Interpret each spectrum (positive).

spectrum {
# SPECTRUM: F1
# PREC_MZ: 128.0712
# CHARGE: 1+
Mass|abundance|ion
82.065|1.00|C5H8N+ loss of CH2O2
128.071|0.63|precursor
84.045|0.50|C4H6NO+ loss of C2H4O
86.007|0.24|
88.076|0.18|
84.081|0.16|C5H10N+ loss of CO2
55.055|0.13|C4H7+ loss of C2H3NO2
86.060|0.12|C4H8NO+ loss of C2H2O
70.066|0.10|C4H8N+ loss of C2H2O2
100.076|0.10|C5H10NO+ loss of CO
}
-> Ion formula C6H10NO2+; adduct and structure open. Eluted at 177 s.
Chance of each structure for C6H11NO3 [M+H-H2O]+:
  Allysine, NC(CCCC=O)C(=O)O, p=0.07
  5-oxo-norleucine, CC(=O)CCC(N)C(=O)O, p=0.04
  4-amino-5-oxohexanoic acid, CC(=O)C(N)CCC(=O)O, p=0.04
  none of these, p=0.85

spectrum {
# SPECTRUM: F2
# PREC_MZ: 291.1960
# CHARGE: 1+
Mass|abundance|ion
81.070|1.00|C6H9+
291.196|1.00|precursor
109.065|0.71|C7H9O+ loss of C11H18O2
93.070|0.62|C7H9+ loss of C11H18O3
95.086|0.61|C7H11+ loss of C11H16O3
119.086|0.55|C9H11+ loss of C9H16O3
105.070|0.54|C8H9+ loss of C10H18O3
67.055|0.53|C5H7+
107.086|0.52|C8H11+ loss of C10H16O3
273.185|0.51|C18H25O2+ loss of H2O
}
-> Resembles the [M+H-H2O]+ spectrum of FA 18:3;O2 (m/z 293.2111); the precursor differs by -H2. That gives C18H27O3+. The link is tentative. Eluted at 178 s.

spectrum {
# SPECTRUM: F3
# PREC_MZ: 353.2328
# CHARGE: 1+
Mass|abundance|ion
81.070|1.00|C6H9+
109.101|0.98|C8H13+
123.117|0.93|C9H15+
107.086|0.90|C8H11+
95.086|0.83|C7H11+
121.102|0.76|
99.044|0.62|
93.070|0.56|C7H9+
177.055|0.51|
69.070|0.49|C5H9+
}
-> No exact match. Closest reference: FA 18:2;O3 ([M+H-H2O]+ 311.2217), shifted by +42.0106 (+C2H2O). That gives C20H33O5+. The formula is firmer than the structure. Eluted at 191 s.

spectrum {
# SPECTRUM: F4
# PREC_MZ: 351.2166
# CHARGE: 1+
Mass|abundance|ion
81.070|1.00|C6H9+
123.117|0.85|C9H15+
121.102|0.78|
95.086|0.75|C7H11+
333.206|0.72|C20H29O4+ loss of H2O
107.086|0.71|C8H11+
93.070|0.67|C7H9+
109.065|0.66|C7H9O+
177.055|0.61|C10H9O3+ loss of C10H22O2
109.102|0.56|C8H13+
}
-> Ion formula C20H31O5+; adduct and structure open. Eluted at 191 s.

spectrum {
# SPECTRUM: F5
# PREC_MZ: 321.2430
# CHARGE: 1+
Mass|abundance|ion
81.070|1.00|C6H9+
95.086|1.00|C7H11+
109.102|0.89|C8H13+
93.070|0.83|C7H9+
123.117|0.74|C9H15+ loss of C11H18O3
107.086|0.70|C8H11+
121.102|0.66|
109.065|0.56|C7H9O+
135.117|0.54|C10H15+ loss of C10H18O3
168.102|0.51|
}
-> Ion formula C20H33O3+; adduct and structure open. Eluted at 192 s.

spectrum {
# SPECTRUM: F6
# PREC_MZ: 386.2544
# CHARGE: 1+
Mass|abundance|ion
81.070|1.00|C6H9+
121.102|0.90|
109.065|0.86|C7H9O+
93.070|0.81|C7H9+
107.086|0.77|C8H11+
105.070|0.76|C8H9+
145.102|0.76|C11H13+
95.086|0.74|C7H11+
131.086|0.68|C10H11+
119.086|0.66|C9H11+
}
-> Ion formula C20H36NO6+; adduct and structure open. Eluted at 197 s.

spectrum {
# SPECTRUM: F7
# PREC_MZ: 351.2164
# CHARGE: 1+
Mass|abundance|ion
333.206|1.00|C20H29O4+ loss of H2O
351.217|0.90|precursor
303.196|0.55|C19H27O3+ loss of CH4O2
81.070|0.47|C6H9+
95.086|0.41|C7H11+
93.070|0.41|C7H9+
269.191|0.39|C19H25O+ loss of CH6O4
107.086|0.39|C8H11+
121.102|0.38|
315.196|0.37|C20H27O3+ loss of 2 H2O
}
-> Likely formula C20H30O5 ([M+H]+, ion C20H31O5+). Eluted at 202 s.
Chance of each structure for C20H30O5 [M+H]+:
  CC1C2=CC(=O)OC2(O)CC2C1C(O)CC1C(C)(CO)CCCC21C, p=0.26
  CC1(C(=O)O)CCCC2(C)C1CCC13CC(=O)C(CO)(CCC12O)C3, p=0.04
  none of these, p=0.70

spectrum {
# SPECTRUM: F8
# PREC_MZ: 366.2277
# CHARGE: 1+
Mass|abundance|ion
267.175|1.00|C19H23O+ loss of CH9NO4
331.191|0.51|C20H27O4+ loss of H2O + NH3
285.185|0.29|C19H25O2+ loss of CH7NO3
211.112|0.22|
268.178|0.21|
313.180|0.19|C20H25O3+ loss of 2 H2O + NH3
332.194|0.12|
209.133|0.08|
249.164|0.08|C19H21+ loss of CH11NO5
286.189|0.07|
}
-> Likely formula C20H28O5 ([M+NH4]+, ion C20H32NO5+). Eluted at 203 s.

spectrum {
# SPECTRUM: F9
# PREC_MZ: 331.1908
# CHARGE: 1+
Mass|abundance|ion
267.174|1.00|C19H23O+ loss of CH2O2 + H2O
211.112|0.51|C15H15O+ loss of C5H12O3
285.185|0.41|C19H25O2+ loss of CH2O2
268.178|0.22|
81.070|0.20|C6H9+
95.086|0.18|C7H11+
331.190|0.16|precursor
209.133|0.14|C16H17+ loss of C4H10O4
313.180|0.12|C20H25O3+ loss of H2O
173.097|0.12|C12H13O+ loss of C8H14O3
}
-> Ion formula C20H27O4+; adduct and structure open. Eluted at 204 s.

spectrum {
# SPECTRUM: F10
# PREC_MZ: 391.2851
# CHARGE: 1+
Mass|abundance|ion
355.263|1.00|C24H35O2+ loss of 2 H2O
159.117|0.57|C12H15+
373.274|0.36|C24H37O3+ loss of H2O
81.070|0.34|C6H9+
105.070|0.29|C8H9+
133.102|0.28|C10H13+
356.267|0.27|
147.117|0.26|C11H15+
95.086|0.24|C7H11+
145.102|0.22|C11H13+
}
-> Ion formula C24H39O4+; adduct and structure open. Eluted at 208 s.

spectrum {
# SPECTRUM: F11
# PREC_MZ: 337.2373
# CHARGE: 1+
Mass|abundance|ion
81.070|1.00|C6H9+
95.086|0.98|C7H11+
123.117|0.90|C9H15+
109.102|0.89|C8H13+
121.102|0.76|
107.086|0.72|C8H11+
319.227|0.57|C20H31O3+ loss of H2O
93.070|0.56|C7H9+
69.070|0.55|C5H9+
135.117|0.47|C10H15+
}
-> Ion formula C20H33O4+; adduct and structure open. Eluted at 209 s.

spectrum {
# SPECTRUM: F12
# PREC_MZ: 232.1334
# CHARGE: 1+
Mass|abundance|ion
204.139|1.00|C13H18NO+ loss of CO
219.071|0.25|
232.133|0.24|precursor
205.142|0.17|
204.103|0.12|C12H14NO2+ loss of C2H4
176.108|0.11|C11H14NO+ loss of C3H4O
189.116|0.06|
217.159|0.05|
134.061|0.05|C8H8NO+ loss of C6H10O
192.103|0.05|C11H14NO2+ loss of C3H4
}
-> Ion formula C14H18NO2+; adduct and structure open. Eluted at 214 s.

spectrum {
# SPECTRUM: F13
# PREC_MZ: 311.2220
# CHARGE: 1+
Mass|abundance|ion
293.211|1.00|C18H29O3+ loss of H2O
275.201|0.71|C18H27O2+ loss of 2 H2O
81.070|0.52|C6H9+
95.086|0.45|C7H11+
121.102|0.36|
109.101|0.31|C8H13+
67.055|0.29|C5H7+
93.070|0.26|C7H9+
107.086|0.24|C8H11+
133.102|0.24|C10H13+ loss of C8H18O4
}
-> Ion formula C18H31O4+; adduct and structure open. Eluted at 218 s.

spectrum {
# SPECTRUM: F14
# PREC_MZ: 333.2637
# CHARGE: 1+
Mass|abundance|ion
95.086|1.00|C7H11+
279.232|0.97|C18H31O2+ loss of 3 H2O
81.070|0.92|C6H9+
109.101|0.64|C8H13+
67.055|0.51|C5H7+
261.221|0.35|C18H29O+ loss of H8O4
123.117|0.34|C9H15+
121.102|0.29|
135.117|0.25|C10H15+ loss of C8H22O5
69.070|0.24|C5H9+
}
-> Level 3: related to the [M+H]+ ion of 13,14-dihydro Prostaglandin F1-alpha, CCCCCC(O)CCC1C(O)CC(O)C1CCCCCCC(=O)O, with -C2H2 (-26.0157 Da). Ion C18H37O5+, neutral C18H36O5. Probably C2H2 fewer; the site is not known. The scaffold is a hypothesis. Eluted at 220 s.

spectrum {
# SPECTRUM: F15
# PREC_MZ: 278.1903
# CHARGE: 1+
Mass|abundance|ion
278.191|1.00|precursor
233.133|0.42|C18H17+ loss of C2H7N
91.054|0.39|C7H7+ benzyl/tropylium
105.070|0.32|C8H9+ loss of C12H15N
117.070|0.29|C9H9+ loss of C11H15N
191.086|0.14|C15H11+ loss of C5H13N
84.081|0.10|C5H10N+ loss of C15H14
155.086|0.09|C12H11+ loss of C8H13N
234.136|0.09|
218.109|0.07|C17H14+•
}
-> Neutral formula C20H23N ([M+H]+); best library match Amitriptyline, SMILES CN(C)CCC=C1c2ccccc2CCc2ccccc21. Eluted at 224 s.

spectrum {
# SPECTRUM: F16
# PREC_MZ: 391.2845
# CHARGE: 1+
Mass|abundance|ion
355.263|1.00|C24H35O2+ loss of 2 H2O
159.117|0.49|C12H15+
356.267|0.28|
161.133|0.27|C12H17+
147.117|0.26|C11H15+
81.070|0.24|C6H9+
373.274|0.18|C24H37O3+ loss of H2O
135.117|0.18|C10H15+
173.133|0.18|C13H17+
133.102|0.17|C10H13+
}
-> cholic acid, CC(CCC(=O)O)C1CCC2C3C(O)CC4CC(O)CCC4(C)C3CC(O)C12C or a close isomer (C24H40O5, [M+H-H2O]+). Eluted at 228 s.
Chance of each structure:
  3alpha,12alpha-Dihydroxy-5beta-chol-8-en-24-oic Acid, CC(CCC(=O)O)C1CCC2C3=C(CC(O)C21C)C1(C)CCC(O)CC1CC3 as [M+H]+, p=0.16
  cholic acid, CC(CCC(=O)O)C1CCC2C3C(O)CC4CC(O)CCC4(C)C3CC(O)C12C as [M+H-H2O]+, p=0.10
  avicholic acid, CC(CCC(=O)O)C1C(O)CC2C3C(O)CC4CC(O)CCC4(C)C3CCC21C as [M+H-H2O]+, p=0.03
  none of these, p=0.71

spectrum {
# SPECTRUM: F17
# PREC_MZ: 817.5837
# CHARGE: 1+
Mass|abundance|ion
355.263|1.00|C24H35O2+
373.274|0.42|C24H37O3+
356.267|0.25|
159.117|0.25|C12H15+
337.253|0.15|C24H33O+
161.133|0.13|C12H17+
374.277|0.11|
147.117|0.11|C11H15+
81.070|0.09|C6H9+
173.133|0.09|C13H17+
}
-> Ion formula C48H81O10+; adduct and structure open. Eluted at 230 s.
Chance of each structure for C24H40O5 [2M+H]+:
  Muricholic acid, CC(CCC(=O)O)C1CCC2C3C(O)C(O)C4CC(O)CCC4(C)C3CCC12C, p=0.30
  none of these, p=0.70

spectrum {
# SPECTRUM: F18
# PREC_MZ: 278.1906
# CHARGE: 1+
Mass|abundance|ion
278.191|1.00|precursor
91.054|0.46|C7H7+ benzyl/tropylium
233.133|0.44|C18H17+ loss of C2H7N
105.070|0.36|C8H9+ loss of C12H15N
117.070|0.32|C9H9+ loss of C11H15N
191.086|0.16|C15H11+ loss of C5H13N
84.081|0.11|C5H10N+ loss of C15H14
234.136|0.09|
155.086|0.09|C12H11+ loss of C8H13N
218.109|0.08|C17H14+•
}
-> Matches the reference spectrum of Amitriptyline. Formula C20H23N, ion [M+H]+, structure CN(C)CCC=C1c2ccccc2CCc2ccccc21. Eluted at 234 s.

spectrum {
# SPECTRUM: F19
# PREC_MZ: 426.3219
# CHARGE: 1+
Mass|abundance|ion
355.264|1.00|C24H35O2+ loss of H9NO3
373.274|0.38|C24H37O3+ loss of 2 H2O + NH3
356.267|0.29|
374.277|0.11|
159.117|0.10|C12H15+
107.086|0.07|C8H11+
147.117|0.07|C11H15+
337.253|0.07|C24H33O+ loss of H11NO4
119.086|0.06|C9H11+
145.102|0.06|C11H13+
}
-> Putatively cholic acid (C24H40O5, [M+NH4]+): CC(CCC(=O)O)C1CCC2C3C(O)CC4CC(O)CCC4(C)C3CC(O)C12C. Eluted at 242 s.

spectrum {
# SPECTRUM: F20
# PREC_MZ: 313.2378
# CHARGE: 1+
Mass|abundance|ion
295.227|1.00|C18H31O3+ loss of H2O
277.216|0.84|C18H29O2+ loss of 2 H2O
141.128|0.82|C9H17O+ loss of C9H16O3
81.070|0.53|C6H9+
71.086|0.51|C5H11+
99.081|0.47|C6H11O+
95.086|0.44|C7H11+
67.055|0.44|C5H7+
109.102|0.37|C8H13+
135.117|0.36|C10H15+ loss of C8H18O4
}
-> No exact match. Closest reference: 8-hydroxy-8-(3-octyloxiran-2-yl)octanoic acid, CCCCCCCCC1OC1C(O)CCCCCCC(=O)O ([M+H-H2O]+ 297.2424), shifted by +15.9949 (+O). That gives C18H33O4+. Treat the relationship as a lead only. Eluted at 247 s.

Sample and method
Organism: Mus musculus
Acquired on: Q-Exactive
Genotype: Apoe knockout
Material: feces
Study: ApoEKO IHC mousegut
MassIVE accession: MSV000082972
